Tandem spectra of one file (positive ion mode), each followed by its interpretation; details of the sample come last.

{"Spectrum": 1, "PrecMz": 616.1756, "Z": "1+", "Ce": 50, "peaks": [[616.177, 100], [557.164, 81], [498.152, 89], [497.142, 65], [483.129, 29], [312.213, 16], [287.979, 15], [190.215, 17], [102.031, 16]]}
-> Unassigned. RT = 8.9 min

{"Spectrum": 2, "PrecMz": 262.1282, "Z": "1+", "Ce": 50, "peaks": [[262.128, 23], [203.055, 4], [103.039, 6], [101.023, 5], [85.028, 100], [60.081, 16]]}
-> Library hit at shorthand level: CAR 4:1;O2 | C11H19NO6 | [M+H]+. Class: acylcarnitine. RT = 8.9 min.
Fragment ions: 60.081 C3H10N+; 85.028 C4H5O2+; 101.023 C4H5O3+; 103.039 C4H7O3+; 203.055 C8H11O6+ (C3H9N lost); 262.128 precursor

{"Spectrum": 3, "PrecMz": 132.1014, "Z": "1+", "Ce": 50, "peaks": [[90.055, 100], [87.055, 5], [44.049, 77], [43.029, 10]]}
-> Ion C6H14NO2+, likely [M+H]+ of C6H13NO2; structure open. Class: Carboxylic acids and derivatives. (p = 0.97). RT = 9.0 min.
Fragment ions: 44.049 C2H6N+ (C4H8O2 lost); 90.055 C3H8NO2+ (C3H6 lost)
Possible structures for C6H13NO2 [M+H]+ (probability): 2-(propan-2-ylamino)propanoic acid, CC(C)NC(C)C(=O)O (0.18); Leucine, CC(C)CC(N)C(=O)O (0.04); not listed (0.78)

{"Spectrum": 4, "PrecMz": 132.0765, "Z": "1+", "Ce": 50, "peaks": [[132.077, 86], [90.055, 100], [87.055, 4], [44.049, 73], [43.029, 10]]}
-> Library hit: Creatine; C4H9N3O2; [M+H]+; CN(CC(=O)O)C(=N)N. (Carboxylic acids and derivatives). RT = 9.0 min.
Fragment ions: 44.049 C2H6N+ (C2H4N2O2 lost); 87.055 C3H7N2O+ (CH3NO lost); 90.055 C3H8NO2+ (CH2N2 lost); 132.077 precursor

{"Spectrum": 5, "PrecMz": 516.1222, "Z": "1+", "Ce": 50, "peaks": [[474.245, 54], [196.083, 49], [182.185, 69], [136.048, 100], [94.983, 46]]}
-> No confident match or formula. RT = 9.0 min

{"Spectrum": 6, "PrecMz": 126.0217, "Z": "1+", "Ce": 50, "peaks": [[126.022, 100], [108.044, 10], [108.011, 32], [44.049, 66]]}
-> C2H7NO3S, seen as [M+H]+; assigned to Taurine, NCCS(=O)(=O)O. Class: Organic sulfonic acids and derivatives. (p = 0.96). RT = 9.2 min.
Fragment ions: 44.049 C2H6N+ (H2O3S lost); 108.011 C2H6NO2S+ (H2O lost); 126.022 precursor
Possible structures for C2H7NO3S [M+H]+ (probability): Taurine, NCCS(=O)(=O)O (0.96); not listed (0.04)

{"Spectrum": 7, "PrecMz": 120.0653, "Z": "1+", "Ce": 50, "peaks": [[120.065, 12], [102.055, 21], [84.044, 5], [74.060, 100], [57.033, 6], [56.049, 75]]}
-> Ion C4H10NO3+, likely [M+H]+ of C4H9NO3; structure open. Class: Carboxylic acids and derivatives. (p = 1.00). RT = 9.2 min.
Fragment ions: 56.049 C3H6N+ (CH2O2 + H2O lost); 57.033 C3H5O+ (CH5NO2 lost); 74.060 C3H8NO+ (CH2O2 lost); 84.044 C4H6NO+ (2 H2O lost); 102.055 C4H8NO2+ (H2O lost); 120.065 precursor
Possible structures for C4H9NO3 [M+H]+ (probability): threonine, CC(O)C(N)C(=O)O (0.16); not listed (0.84)

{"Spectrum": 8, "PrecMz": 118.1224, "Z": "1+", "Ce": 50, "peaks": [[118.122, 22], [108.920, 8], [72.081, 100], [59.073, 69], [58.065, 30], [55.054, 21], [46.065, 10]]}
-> The ion is C6H16NO+. Class: Organonitrogen compounds. (p = 1.00). RT = 9.3 min.
Fragment ions: 46.065 C2H8N+ (C4H8O lost); 55.054 C4H7+ (C2H9NO lost); 58.065 C3H8N+ (C3H8O lost); 72.081 C4H10N+ (C2H6O lost); 118.122 precursor
Possible structures for C6H16NO [M]+ (probability): 2-methylcholine, CC(O)C[N+](C)(C)C (0.10); not listed (0.90)

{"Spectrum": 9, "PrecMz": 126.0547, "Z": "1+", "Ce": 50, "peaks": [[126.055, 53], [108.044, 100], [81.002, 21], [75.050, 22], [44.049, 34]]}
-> The ion is C6H8NO2+. (p = 0.97). RT = 9.3 min.
Fragment ions: 44.049 C2H6N+ (C4H2O2 lost); 108.044 C6H6NO+ (H2O lost); 126.055 precursor

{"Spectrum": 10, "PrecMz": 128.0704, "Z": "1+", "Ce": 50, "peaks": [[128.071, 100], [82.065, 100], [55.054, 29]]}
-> The ion is C6H10NO2+. (p = 1.00). RT = 9.4 min.
Fragment ions: 55.054 C4H7+ (C2H3NO2 lost); 82.065 C5H8N+ (CH2O2 lost); 128.071 precursor
Possible structures (probability): O=C(O)C1=NCCCC1 as [M+H]+ (0.31); Isoguvacine, O=C(O)C1=CCNCC1 as [M+H]+ (0.07); O=C(O)C1CCC(O)CN1 as [M+H-H2O]+ (0.04); 4-Methylene-proline, C=C1CNC(C(=O)O)C1 as [M+H]+ (0.04); not listed (0.54)

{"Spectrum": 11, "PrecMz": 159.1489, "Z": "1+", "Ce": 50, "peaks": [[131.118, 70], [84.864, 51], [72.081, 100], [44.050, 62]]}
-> The ion is C8H19N2O+. (p = 0.99). RT = 9.4 min.
Fragment ions: 44.050 C2H6N+; 72.081 C4H10N+ (C4H9NO lost); 131.118 C6H15N2O+ (C2H4 lost)

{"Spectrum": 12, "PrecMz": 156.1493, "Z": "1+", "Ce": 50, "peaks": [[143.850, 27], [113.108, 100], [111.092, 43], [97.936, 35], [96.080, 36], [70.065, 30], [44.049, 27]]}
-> Ion C8H18N3+, likely [M+H]+ of C8H17N3; structure open. (p = 0.83). RT = 9.5 min.
Fragment ions: 44.049 C2H6N+; 70.065 C4H8N+ (C4H10N2 lost); 96.080 C6H10N+ (C2H8N2 lost); 111.092 C6H11N2+ (C2H7N lost); 113.108 C6H13N2+ (C2H5N lost)

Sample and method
Acquired on: Thermo Orbitrap Exploris 240
This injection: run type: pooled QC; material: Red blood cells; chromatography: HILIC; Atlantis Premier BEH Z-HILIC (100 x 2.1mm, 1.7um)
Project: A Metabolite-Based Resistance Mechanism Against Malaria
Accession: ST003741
